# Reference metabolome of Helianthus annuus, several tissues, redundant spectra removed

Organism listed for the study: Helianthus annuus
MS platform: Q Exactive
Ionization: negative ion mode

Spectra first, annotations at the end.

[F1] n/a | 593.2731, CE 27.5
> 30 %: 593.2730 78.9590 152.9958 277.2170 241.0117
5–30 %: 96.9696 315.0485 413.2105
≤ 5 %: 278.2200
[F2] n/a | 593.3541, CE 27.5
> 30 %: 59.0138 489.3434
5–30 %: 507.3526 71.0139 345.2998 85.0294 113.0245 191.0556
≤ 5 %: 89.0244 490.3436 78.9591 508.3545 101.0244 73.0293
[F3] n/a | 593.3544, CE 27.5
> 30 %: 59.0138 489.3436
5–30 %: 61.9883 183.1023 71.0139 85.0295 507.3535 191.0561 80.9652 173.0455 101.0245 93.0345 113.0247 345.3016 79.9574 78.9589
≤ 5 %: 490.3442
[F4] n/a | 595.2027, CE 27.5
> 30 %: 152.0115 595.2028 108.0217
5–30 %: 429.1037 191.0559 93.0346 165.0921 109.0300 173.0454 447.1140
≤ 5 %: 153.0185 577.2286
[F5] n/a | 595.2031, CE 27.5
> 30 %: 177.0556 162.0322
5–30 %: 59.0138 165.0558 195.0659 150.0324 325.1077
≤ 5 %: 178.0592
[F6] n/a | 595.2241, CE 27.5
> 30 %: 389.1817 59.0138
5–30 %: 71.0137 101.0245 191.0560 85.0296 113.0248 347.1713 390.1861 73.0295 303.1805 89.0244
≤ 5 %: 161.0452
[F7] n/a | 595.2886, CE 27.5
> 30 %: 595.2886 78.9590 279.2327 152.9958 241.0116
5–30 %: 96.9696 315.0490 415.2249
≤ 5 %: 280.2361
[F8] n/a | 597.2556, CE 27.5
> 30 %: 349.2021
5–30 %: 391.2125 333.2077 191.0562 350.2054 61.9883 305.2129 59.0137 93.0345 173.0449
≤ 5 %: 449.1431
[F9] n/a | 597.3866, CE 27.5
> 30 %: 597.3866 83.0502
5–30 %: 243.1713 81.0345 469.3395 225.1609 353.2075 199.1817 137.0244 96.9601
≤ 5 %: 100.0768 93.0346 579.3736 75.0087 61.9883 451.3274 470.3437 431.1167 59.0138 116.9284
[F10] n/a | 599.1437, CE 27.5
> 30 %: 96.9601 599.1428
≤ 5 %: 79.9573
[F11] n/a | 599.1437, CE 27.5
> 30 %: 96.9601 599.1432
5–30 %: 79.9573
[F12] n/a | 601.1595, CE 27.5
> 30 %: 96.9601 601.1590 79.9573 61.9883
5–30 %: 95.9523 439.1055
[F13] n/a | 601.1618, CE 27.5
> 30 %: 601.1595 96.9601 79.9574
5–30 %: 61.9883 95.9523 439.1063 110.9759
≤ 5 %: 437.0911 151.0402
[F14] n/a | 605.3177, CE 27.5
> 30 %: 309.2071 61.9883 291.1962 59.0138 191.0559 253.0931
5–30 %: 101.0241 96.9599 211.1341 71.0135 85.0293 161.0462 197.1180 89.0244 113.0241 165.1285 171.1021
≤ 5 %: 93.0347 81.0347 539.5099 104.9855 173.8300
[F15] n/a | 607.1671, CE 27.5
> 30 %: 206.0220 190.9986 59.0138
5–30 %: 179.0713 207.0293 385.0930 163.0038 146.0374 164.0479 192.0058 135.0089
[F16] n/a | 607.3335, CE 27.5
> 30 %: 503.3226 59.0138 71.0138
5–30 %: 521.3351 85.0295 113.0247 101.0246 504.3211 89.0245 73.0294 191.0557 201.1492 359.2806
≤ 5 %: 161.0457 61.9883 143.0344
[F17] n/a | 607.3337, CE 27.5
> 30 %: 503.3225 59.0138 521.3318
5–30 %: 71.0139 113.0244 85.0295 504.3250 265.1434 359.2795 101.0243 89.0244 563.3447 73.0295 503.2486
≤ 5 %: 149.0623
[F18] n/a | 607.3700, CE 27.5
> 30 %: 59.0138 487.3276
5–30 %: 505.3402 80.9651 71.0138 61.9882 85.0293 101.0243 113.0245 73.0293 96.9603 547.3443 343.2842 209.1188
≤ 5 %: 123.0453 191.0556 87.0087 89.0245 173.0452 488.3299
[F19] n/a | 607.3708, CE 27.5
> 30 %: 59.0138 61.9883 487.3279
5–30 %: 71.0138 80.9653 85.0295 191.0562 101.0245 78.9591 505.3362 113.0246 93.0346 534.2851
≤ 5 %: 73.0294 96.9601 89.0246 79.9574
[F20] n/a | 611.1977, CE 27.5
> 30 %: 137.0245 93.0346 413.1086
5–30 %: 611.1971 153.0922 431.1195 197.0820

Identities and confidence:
F1 (593.2731): [M-H]- of LPI 18:3, C27H47O12P (rule-based lipid annotation). The chain is known only by its carbons and double bonds.
Peak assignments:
- 78.9590: O3P-
- 96.9696: H2O4P-
- 152.9958: C3H6O5P-
- 241.0117: C6H10O8P-
- 413.2105: C21H34O6P-
- 593.2730: precursor
F2 (593.3541): Ion C29H53O12-, likely [M-H]- of C29H54O12; structure open.
Peak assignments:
- 59.0138: C2H3O2-
- 71.0139: C3H3O2-
- 73.0293: C3H5O2-
- 85.0294: C4H5O2-
- 89.0244: C3H5O3-
- 101.0244: C4H5O3-
- 113.0245: C5H5O3-
- 489.3434: C26H49O8-
F3 (593.3544): Composition C29H53O12-; not identified further. Estimated probability 0.96.
Peak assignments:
- 59.0138: C2H3O2-
- 71.0139: C3H3O2-
- 85.0295: C4H5O2-
- 93.0345: C6H5O-
- 101.0245: C4H5O3-
- 113.0247: C5H5O3-
- 173.0455: C7H9O5-
- 183.1023: C10H15O3-
- 191.0561: C7H11O6-
- 345.3016: C20H41O4-
- 489.3436: C26H49O8-
F4 (595.2027): Ion C28H35O14-, likely [M-H]- of C28H36O14; structure open. Estimated probability 0.97.
Peak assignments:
- 93.0346: C6H5O-
- 108.0217: C6H4O2-•
- 109.0300: C6H5O2-
- 152.0115: C7H4O4-•
- 165.0921: C10H13O2-
- 173.0454: C7H9O5-
- 191.0559: C7H11O6-
- 595.2028: precursor
F5 (595.2031): Ion C28H35O14-, likely [M+CH3COO]- of C26H32O12; structure open. Estimated probability 0.95.
Peak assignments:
- 59.0138: C2H3O2-
- 162.0322: C9H6O3-•
- 165.0558: C9H9O3-
- 177.0556: C10H9O3-
- 195.0659: C10H11O4-
Ranked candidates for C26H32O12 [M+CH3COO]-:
- COc1cc(C=CC=O)ccc1OC(CO)C(O)c1ccc(OC2OC(CO)C(O)C(O)C2O)c(OC)c1 (in silico) 13%
- other 87%
F6 (595.2241): Composition C25H39O16-; not identified further. Estimated probability 0.93.
Peak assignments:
- 59.0138: C2H3O2-
- 71.0137: C3H3O2-
- 73.0295: C3H5O2-
- 85.0296: C4H5O2-
- 89.0244: C3H5O3-
- 101.0245: C4H5O3-
- 113.0248: C5H5O3-
- 161.0452: C6H9O5-
- 191.0560: C7H11O6-
- 347.1713: C16H27O8-
- 389.1817: C18H29O9-
F7 (595.2886): Fragments are those of a lysophosphatidylinositol. Mass fits LPI 18:2, C27H49O12P, as [M-H]-. Double-bond position and branching are not determined.
Peak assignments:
- 78.9590: O3P-
- 96.9696: H2O4P-
- 152.9958: C3H6O5P-
- 315.0490: C9H16O10P-
- 595.2886: precursor
F8 (597.2556): Ion C29H41O13-, likely [M-H]- of C29H42O13; structure open. Estimated probability 0.92.
Peak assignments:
- 59.0137: C2H3O2-
- 93.0345: C6H5O-
- 191.0562: C7H11O6-
- 305.2129: C19H29O3-
- 333.2077: C20H29O4-
- 349.2021: C20H29O5-
F9 (597.3866): Ion C30H53N4O8-, likely [M-H]- of C30H54N4O8; structure open. Class: Fatty Acyls. Estimated probability 0.99.
Peak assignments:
- 59.0138: C2H3O2-
- 75.0087: C2H3O3-
- 81.0345: C5H5O-
- 83.0502: C5H7O-
- 93.0346: C6H5O-
- 100.0768: C5H10NO-
- 137.0244: C7H5O3-
- 199.1817: C11H23N2O-
- 225.1609: C12H21N2O2-
- 243.1713: C12H23N2O3-
- 469.3395: C24H45N4O5-
- 597.3866: precursor
Ranked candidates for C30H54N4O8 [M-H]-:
- O=C(O)CCCCC(=O)NCCCCCCNC(=O)CCCCC(=O)NCCCCCCNC(=O)CCCCC(=O)O (in silico) 16%
- O=C(O)CCCCCNC(=O)CCCCCNC(=O)CCCCCNC(=O)CCCCCNC(=O)CCCCC(=O)O 7%
- other 77%
F10 (599.1437): Ion C26H31O14S-, likely [M-H]- of C26H32O14S; structure open. Estimated probability 0.99.
Peak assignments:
- 96.9601: HO4S-
- 599.1428: precursor
F11 (599.1437): Ion C26H31O14S-, likely [M-H]- of C26H32O14S; structure open.
Peak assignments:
- 96.9601: HO4S-
- 599.1432: precursor
F12 (601.1595): Composition C26H33O14S-; not identified further. Estimated probability 1.00.
Peak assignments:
- 96.9601: HO4S-
- 439.1055: C23H19O9-
- 601.1590: precursor
F13 (601.1618): Composition C26H33O14S-; not identified further. Estimated probability 1.00.
Peak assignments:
- 96.9601: HO4S-
- 110.9759: CH3O4S-
- 151.0402: C8H7O3-
- 601.1595: precursor
F14 (605.3177): Composition C29H49O13-; not identified further.
Peak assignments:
- 59.0138: C2H3O2-
- 71.0135: C3H3O2-
- 81.0347: C5H5O-
- 85.0293: C4H5O2-
- 89.0244: C3H5O3-
- 93.0347: C6H5O-
- 101.0241: C4H5O3-
- 113.0241: C5H5O3-
- 161.0462: C6H9O5-
- 165.1285: C11H17O-
- 191.0559: C7H11O6-
- 197.1180: C11H17O3-
- 211.1341: C12H19O3-
- 253.0931: C9H17O8-
- 309.2071: C18H29O4-
F15 (607.1671): Ion C28H31O15-, likely [M+CH3COO]- of C26H28O13; structure open. Class: Coumarinolignans.
Peak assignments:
- 59.0138: C2H3O2-
- 179.0713: C10H11O3-
- 206.0220: C10H6O5-•
- 385.0930: C20H17O8-
F16 (607.3335): Ion C29H51O13-, likely [M-H]- of C29H52O13; structure open. Estimated probability 0.93.
Peak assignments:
- 59.0138: C2H3O2-
- 71.0138: C3H3O2-
- 73.0294: C3H5O2-
- 85.0295: C4H5O2-
- 89.0245: C3H5O3-
- 101.0246: C4H5O3-
- 113.0247: C5H5O3-
- 161.0457: C6H9O5-
- 191.0557: C7H11O6-
- 359.2806: C20H39O5-
- 503.3226: C26H47O9-
- 521.3351: C26H49O10- (loss of C3H2O3)
F17 (607.3337): Ion C29H51O13-, likely [M-H]- of C29H52O13; structure open.
Peak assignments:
- 59.0138: C2H3O2-
- 71.0139: C3H3O2-
- 73.0295: C3H5O2-
- 85.0295: C4H5O2-
- 89.0244: C3H5O3-
- 101.0243: C4H5O3-
- 113.0244: C5H5O3-
- 503.3225: C26H47O9-
- 563.3447: C28H51O11- (loss of CO2)
F18 (607.3700): Composition C30H55O12-; not identified further. Estimated probability 0.97.
Peak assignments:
- 59.0138: C2H3O2-
- 71.0138: C3H3O2-
- 73.0293: C3H5O2-
- 85.0293: C4H5O2-
- 87.0087: C3H3O3-
- 89.0245: C3H5O3-
- 101.0243: C4H5O3-
- 113.0245: C5H5O3-
- 123.0453: C7H7O2-
- 173.0452: C7H9O5-
- 209.1188: C12H17O3-
- 487.3276: C26H47O8-
- 505.3402: C26H49O9-
F19 (607.3708): Composition C30H55O12-; not identified further. Estimated probability 0.97.
Peak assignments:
- 59.0138: C2H3O2-
- 71.0138: C3H3O2-
- 73.0294: C3H5O2-
- 85.0295: C4H5O2-
- 89.0246: C3H5O3-
- 93.0346: C6H5O-
- 101.0245: C4H5O3-
- 113.0246: C5H5O3-
- 191.0562: C7H11O6-
- 487.3279: C26H47O8-
F20 (611.1977): Ion C28H35O15-, likely [M-H]- of C28H36O15; structure open. Class: Prenol lipids. Estimated probability 0.98.
Peak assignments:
- 93.0346: C6H5O-
- 137.0245: C7H5O3-
- 153.0922: C9H13O2-
- 197.0820: C10H13O4-
- 431.1195: C18H23O12-
- 611.1971: precursor
